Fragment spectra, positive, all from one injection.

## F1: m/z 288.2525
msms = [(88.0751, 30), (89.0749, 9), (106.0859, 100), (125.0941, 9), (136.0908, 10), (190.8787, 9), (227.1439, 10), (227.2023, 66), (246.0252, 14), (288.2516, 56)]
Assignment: [M+H]+ of C16H33NO3: Lauryl diethanolamide, CCCCCCCCCCCC(=O)N(CCO)CCO, or an isomer much like it. It comes off at 5.3 min.
Ranked candidates for C16H33NO3 [M+H]+: 0.43 Lauryl diethanolamide, CCCCCCCCCCCC(=O)N(CCO)CCO; 0.57 not listed

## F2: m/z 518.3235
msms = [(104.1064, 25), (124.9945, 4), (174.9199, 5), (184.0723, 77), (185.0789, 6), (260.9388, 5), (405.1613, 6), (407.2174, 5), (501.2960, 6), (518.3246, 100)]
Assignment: LPC 18:3, C26H48NO7P, [M+H]+; lysophosphatidylcholine by its class-specific fragments. It comes off at 5.4 min.

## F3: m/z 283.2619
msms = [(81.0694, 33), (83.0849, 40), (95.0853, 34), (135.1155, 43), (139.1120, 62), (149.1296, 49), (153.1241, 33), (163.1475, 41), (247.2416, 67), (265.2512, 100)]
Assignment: Ion formula C18H35O2+; adduct and structure open. It comes off at 6.5 min.

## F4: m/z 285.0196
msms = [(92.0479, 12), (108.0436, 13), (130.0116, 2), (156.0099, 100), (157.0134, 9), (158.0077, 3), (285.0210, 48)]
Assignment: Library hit: Sulfachloropyridazine; C10H9ClN4O2S; [M+H]+; S(=O)(=O)(Nc1ccc(Cl)nn1)c1ccc(N)cc1. The isomer Sulfaclozine (Nc1ccc(S(=O)(=O)Nc2cncc(Cl)n2)cc1) fits about as well. It comes off at 2.9 min.

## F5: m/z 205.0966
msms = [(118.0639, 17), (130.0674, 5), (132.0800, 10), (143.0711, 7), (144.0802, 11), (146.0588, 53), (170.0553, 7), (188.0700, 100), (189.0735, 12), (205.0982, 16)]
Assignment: Level 2: Tryptophan | C11H12N2O2 | [M+H]+ | c1[nH]c2ccccc2c1CC(N)C(=O)O Could also be O=C(O)CNCc1c[nH]c2ccccc12. Compound class: Organoheterocyclic compounds > Indoles and derivatives. It comes off at 1.9 min.

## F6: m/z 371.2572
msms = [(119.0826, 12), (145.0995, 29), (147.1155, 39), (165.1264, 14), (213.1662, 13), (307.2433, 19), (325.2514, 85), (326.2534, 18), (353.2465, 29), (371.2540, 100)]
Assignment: Ion formula C24H35O3+; adduct and structure open. Class: Steroids and steroid derivatives. Possibly formed in the source. It comes off at 5.2 min.

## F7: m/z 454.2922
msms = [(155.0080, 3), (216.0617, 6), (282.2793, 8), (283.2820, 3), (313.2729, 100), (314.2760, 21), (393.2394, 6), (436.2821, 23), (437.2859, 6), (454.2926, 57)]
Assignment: lysophosphatidylethanolamine; LPE 16:0; C21H44NO7P; [M+H]+. It comes off at 5.9 min.

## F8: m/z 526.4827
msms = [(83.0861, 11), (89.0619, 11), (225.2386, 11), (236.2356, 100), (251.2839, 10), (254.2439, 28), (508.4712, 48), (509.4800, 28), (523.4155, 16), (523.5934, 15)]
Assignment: Ion formula C32H64NO4+; adduct and structure open. Class: Sphingolipids. It comes off at 9.0 min.

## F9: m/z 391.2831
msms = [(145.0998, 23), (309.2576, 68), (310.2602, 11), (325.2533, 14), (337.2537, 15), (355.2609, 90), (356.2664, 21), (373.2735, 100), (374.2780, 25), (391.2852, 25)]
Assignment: Tentative: 12-Ketolithocholic acid (C24H38O4, [M+H]+), CC(CCC(=O)O)C1CCC2C3CCC4CC(O)CCC4(C)C3CC(=O)C12C, or a close isomer. It comes off at 5.1 min.

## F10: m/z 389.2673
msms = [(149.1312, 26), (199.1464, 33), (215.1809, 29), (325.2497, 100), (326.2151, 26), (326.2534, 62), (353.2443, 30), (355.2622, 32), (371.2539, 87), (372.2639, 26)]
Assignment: Main product ions: 371.2539 C24H35O3+, 353.2443 C24H33O2+, 325.2497 C23H33O+, 199.1464 C15H19+. Ion formula C24H37O4+; adduct and structure open. It comes off at 5.1 min.
Ranked candidates for C24H36O4 [M+H]+: 0.10 3,12-Diketocholanic acid, CC(CCC(=O)O)C1CCC2C3CCC4CC(=O)CCC4(C)C3CC(=O)C12C; 0.04 3,11-Dioxo-5beta-cholan-24-oic Acid, CC(CCC(=O)O)C1CCC2C3CCC4CC(=O)CCC4(C)C3C(=O)CC12C; 0.86 not listed

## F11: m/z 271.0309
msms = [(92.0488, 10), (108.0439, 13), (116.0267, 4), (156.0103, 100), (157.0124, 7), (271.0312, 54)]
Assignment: Putatively sulfamethizole (C9H10N4O2S2, [M+H]+): Cc1nnc(NS(=O)(=O)c2ccc(N)cc2)s1. Belongs to Benzene and substituted derivatives. It comes off at 2.6 min.

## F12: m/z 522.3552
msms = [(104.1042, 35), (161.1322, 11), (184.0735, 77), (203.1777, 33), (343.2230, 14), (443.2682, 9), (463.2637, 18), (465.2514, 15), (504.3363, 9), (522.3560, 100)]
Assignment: Fragment formulas: 343.2230 C15H36O6P+, 203.1777 C15H23+, 184.0735 C5H15NO4P+, 161.1322 C12H17+. Ion formula C26H53NO7P+; adduct and structure open. It comes off at 6.1 min.

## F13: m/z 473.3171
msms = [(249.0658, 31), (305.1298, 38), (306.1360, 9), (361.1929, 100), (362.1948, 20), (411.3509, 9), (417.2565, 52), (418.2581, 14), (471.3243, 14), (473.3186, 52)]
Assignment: Ion C29H46O3P+, likely [M+H]+ of C29H45O3P; structure open. Class: Benzene and substituted derivatives. It comes off at 8.4 min.
Ranked candidates for C29H45O3P [M+H]+: 0.25 CC(C)(C)c1ccc(OP(C)(=O)Oc2ccc(C(C)(C)C)cc2C(C)(C)C)c(C(C)(C)C)c1; 0.14 bis(2,4-ditert-butylphenyl) methyl phosphite, COP(Oc1ccc(C(C)(C)C)cc1C(C)(C)C)Oc1ccc(C(C)(C)C)cc1C(C)(C)C; 0.11 Cc1cc(C(C)(C)C)c(OP(O)Oc2ccc(C(C)(C)C)cc2C(C)(C)C)c(C(C)(C)C)c1; 0.50 not listed

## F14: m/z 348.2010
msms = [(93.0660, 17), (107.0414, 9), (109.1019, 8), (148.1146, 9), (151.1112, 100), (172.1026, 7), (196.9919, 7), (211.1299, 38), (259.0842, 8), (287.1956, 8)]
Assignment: Ion formula C16H30NO7+; adduct and structure open. It comes off at 4.3 min.

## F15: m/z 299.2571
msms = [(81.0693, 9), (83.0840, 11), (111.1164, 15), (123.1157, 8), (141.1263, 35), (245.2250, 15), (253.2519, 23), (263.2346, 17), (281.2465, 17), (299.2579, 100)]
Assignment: Ion formula C18H35O3+; adduct and structure open. It comes off at 6.7 min.

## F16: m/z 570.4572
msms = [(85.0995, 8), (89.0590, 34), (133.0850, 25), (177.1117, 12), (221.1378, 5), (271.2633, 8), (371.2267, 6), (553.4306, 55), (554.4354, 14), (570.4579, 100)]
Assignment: Ion C29H64NO9+, likely [M+NH4]+ of C29H60O9; structure open. Class: Organooxygen compounds. It comes off at 6.9 min.
Ranked candidates for C29H60O9 [M+NH4]+: 0.33 CCCCCCCCCCCCCOCCOCCOCCOCCOCCOCCOCCOCCO; 0.07 CC(C)CCCCCCCCCCOCCOCCOCCOCCOCCOCCOCCOCCO; 0.60 not listed

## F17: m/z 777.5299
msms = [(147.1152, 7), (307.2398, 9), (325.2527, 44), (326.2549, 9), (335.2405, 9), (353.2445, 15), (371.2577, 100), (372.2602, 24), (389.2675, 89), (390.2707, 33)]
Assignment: Ion formula C48H73O8+; adduct and structure open. Class: Steroids and steroid derivatives. It comes off at 5.2 min.

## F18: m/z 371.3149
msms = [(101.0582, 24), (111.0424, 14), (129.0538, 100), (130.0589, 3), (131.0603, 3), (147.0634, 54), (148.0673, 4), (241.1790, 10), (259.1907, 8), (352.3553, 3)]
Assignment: Tentative: Di(2-ethylhexyl) adipate (C22H42O4, [M+H]+), CCCCC(CC)COC(=O)CCCCC(=O)OCC(CC)CCCC, or a close isomer. Belongs to Lipids and lipid-like molecules > Fatty Acyls. It comes off at 8.4 min.

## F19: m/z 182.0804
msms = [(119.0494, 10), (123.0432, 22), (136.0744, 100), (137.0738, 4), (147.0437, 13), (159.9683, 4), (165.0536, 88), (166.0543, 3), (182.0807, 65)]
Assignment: Level 2: Tyrosine | C9H11NO3 | [M+H]+ | c1cc(CC(N)C(=O)O)ccc1O. (Organic acids and derivatives / Carboxylic acids and derivatives). It comes off at 0.5 min.

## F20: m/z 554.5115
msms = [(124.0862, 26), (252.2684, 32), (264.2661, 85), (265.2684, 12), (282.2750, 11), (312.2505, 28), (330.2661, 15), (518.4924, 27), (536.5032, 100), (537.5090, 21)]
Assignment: Ion C34H68NO4+, likely [M+H]+ of C34H67NO4; structure open. Class: Organooxygen compounds. It comes off at 9.5 min.

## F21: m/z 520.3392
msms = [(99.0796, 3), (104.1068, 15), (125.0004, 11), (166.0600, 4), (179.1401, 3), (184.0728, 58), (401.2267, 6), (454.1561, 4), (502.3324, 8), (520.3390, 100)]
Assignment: Fragment formulas: 184.0728 C5H15NO4P+, 104.1068 C5H14NO+, 99.0796 C6H11O+. LPC 18:2, C26H50NO7P, [M+H]+; lysophosphatidylcholine by its class-specific fragments. It comes off at 5.7 min.

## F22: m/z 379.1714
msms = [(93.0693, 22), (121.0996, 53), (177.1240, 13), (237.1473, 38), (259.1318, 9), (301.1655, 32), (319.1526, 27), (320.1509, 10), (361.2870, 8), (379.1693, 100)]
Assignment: Assigned ions: 319.1526 C18H23O5+, 237.1473 C14H21O3+, 121.0996 C9H13+, 93.0693 C7H9+. Ion C18H28NaO7+, likely [M+Na]+ of C18H28O7; structure open. Class: Carboxylic acids and derivatives. It comes off at 4.7 min.

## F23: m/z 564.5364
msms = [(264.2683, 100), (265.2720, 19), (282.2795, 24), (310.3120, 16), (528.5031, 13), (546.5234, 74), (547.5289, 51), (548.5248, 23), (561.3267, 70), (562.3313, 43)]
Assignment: Fragments: 546.5234 C36H68NO2+, 264.2683 C18H34N+. ceramide; Cer 18:1;O2/18:1; C36H69NO3; [M+H]+. Double-bond positions are not determined. It comes off at 10.0 min.

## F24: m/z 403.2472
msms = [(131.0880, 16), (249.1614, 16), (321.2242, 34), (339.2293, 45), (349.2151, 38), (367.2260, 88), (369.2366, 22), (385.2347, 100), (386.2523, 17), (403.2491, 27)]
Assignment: Fragment formulas: 385.2347 C24H33O4+, 367.2260 C24H31O3+, 339.2293 C23H31O2+. Ion formula C24H35O5+; adduct and structure open. Class: Steroids and steroid derivatives. It comes off at 4.3 min.

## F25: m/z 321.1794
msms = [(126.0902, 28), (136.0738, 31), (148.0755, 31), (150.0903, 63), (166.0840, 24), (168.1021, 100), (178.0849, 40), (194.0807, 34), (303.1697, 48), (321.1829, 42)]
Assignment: Peaks explained: 303.1697 C17H23N2O3+, 168.1021 C9H14NO2+, 150.0903 C9H12NO+. Ion C17H25N2O4+, likely [M+H]+ of C17H24N2O4; structure open. It comes off at 3.6 min.

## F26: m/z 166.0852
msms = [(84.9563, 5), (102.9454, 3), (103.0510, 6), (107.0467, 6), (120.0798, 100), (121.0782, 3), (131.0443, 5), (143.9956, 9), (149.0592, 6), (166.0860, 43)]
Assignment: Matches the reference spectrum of Phenylalanine. Formula C9H11NO2, ion [M+H]+, structure c1(CC(N)C(=O)O)ccccc1. It comes off at 0.8 min.

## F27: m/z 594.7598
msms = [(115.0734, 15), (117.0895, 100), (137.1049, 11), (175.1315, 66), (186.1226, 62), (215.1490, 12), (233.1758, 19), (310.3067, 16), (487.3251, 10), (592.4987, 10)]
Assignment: No confident match or formula. It comes off at 9.3 min.

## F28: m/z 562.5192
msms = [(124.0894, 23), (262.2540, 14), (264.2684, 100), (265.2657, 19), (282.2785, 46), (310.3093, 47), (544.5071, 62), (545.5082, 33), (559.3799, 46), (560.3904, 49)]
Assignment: Peaks explained: 544.5071 C36H66NO2+, 310.3093 C20H40NO+, 264.2684 C18H34N+. Head-group and chain ions give ceramide: Cer 18:1;O2/18:2, C36H67NO3, [M+H]+. It comes off at 9.5 min.

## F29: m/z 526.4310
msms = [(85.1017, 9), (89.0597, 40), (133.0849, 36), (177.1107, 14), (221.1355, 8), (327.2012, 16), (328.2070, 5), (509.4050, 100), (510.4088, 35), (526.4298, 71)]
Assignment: Ion C27H60NO8+, likely [M+NH4]+ of C27H56O8; structure open. Class: Organooxygen compounds. It comes off at 7.0 min.
Ranked candidates for C27H56O8 [M+NH4]+: 0.23 CCCCCCCCCCCCCOCCOCCOCCOCCOCCOCCOCCO; 0.16 CC(C)CCCCCCCCCCOCCOCCOCCOCCOCCOCCOCCO; 0.61 not listed

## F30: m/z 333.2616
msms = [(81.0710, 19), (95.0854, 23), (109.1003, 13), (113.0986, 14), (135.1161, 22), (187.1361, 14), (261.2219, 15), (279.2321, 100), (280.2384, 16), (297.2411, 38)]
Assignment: Ion C18H37O5+, likely [M+H]+ of C18H36O5; structure open. Class: Fatty Acyls. It comes off at 4.8 min.
Ranked candidates for C18H36O5 [M+H]+: 0.09 10,11,12-trihydroxyoctadecanoic acid, CCCCCCC(O)C(O)C(O)CCCCCCCCC(=O)O; 0.04 9,11,12-trihydroxyoctadecanoic acid, CCCCCCC(O)C(O)CC(O)CCCCCCCC(=O)O; 0.04 9,10,12-trihydroxyoctadecanoic acid, CCCCCCC(O)CC(O)C(O)CCCCCCCC(=O)O; 0.03 Isophloionolic acid, O=C(O)CCCCCCCC(O)C(O)CCCCCCCCO; 0.80 not listed

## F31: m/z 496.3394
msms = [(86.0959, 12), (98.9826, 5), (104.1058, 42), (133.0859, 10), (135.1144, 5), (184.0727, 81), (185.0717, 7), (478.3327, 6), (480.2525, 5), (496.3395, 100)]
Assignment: LPC 16:0, C24H50NO7P, [M+H]+; lysophosphatidylcholine by its class-specific fragments. It comes off at 5.9 min.

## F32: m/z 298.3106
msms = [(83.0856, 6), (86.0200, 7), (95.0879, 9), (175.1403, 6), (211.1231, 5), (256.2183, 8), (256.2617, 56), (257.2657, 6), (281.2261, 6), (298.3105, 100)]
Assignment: Assigned ions: 256.2617 C16H34NO+, 83.0856 C6H11+. Ion C19H40NO+, likely [M+H]+ of C19H39NO; structure open. It comes off at 7.9 min.
Ranked candidates for C19H39NO [M+H]+: 0.14 Hexadecanoic acid propylamide, CCCCCCCCCCCCCCCC(=O)NCCC; 0.05 Palmitoylisopropylamide, CCCCCCCCCCCCCCCC(=O)NC(C)C; 0.81 not listed

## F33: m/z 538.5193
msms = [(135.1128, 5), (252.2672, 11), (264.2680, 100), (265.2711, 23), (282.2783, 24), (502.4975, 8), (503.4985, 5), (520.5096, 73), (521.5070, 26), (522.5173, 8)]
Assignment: [M+H]+ of Cer 18:1;O2/16:0, C34H67NO3 (rule-based lipid annotation). It comes off at 9.9 min.

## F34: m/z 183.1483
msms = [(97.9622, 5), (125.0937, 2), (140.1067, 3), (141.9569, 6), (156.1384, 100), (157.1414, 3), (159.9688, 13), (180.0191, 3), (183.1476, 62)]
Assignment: Ion C10H19N2O+, likely [M+H]+ of C10H18N2O; structure open. It comes off at 3.4 min.

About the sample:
Species: Homo sapiens
MS platform: maXis
Study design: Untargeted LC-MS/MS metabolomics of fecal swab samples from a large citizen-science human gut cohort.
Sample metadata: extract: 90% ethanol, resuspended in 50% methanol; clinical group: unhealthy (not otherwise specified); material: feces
Data set: AmericanGut3K dataset
Keywords: Fecal
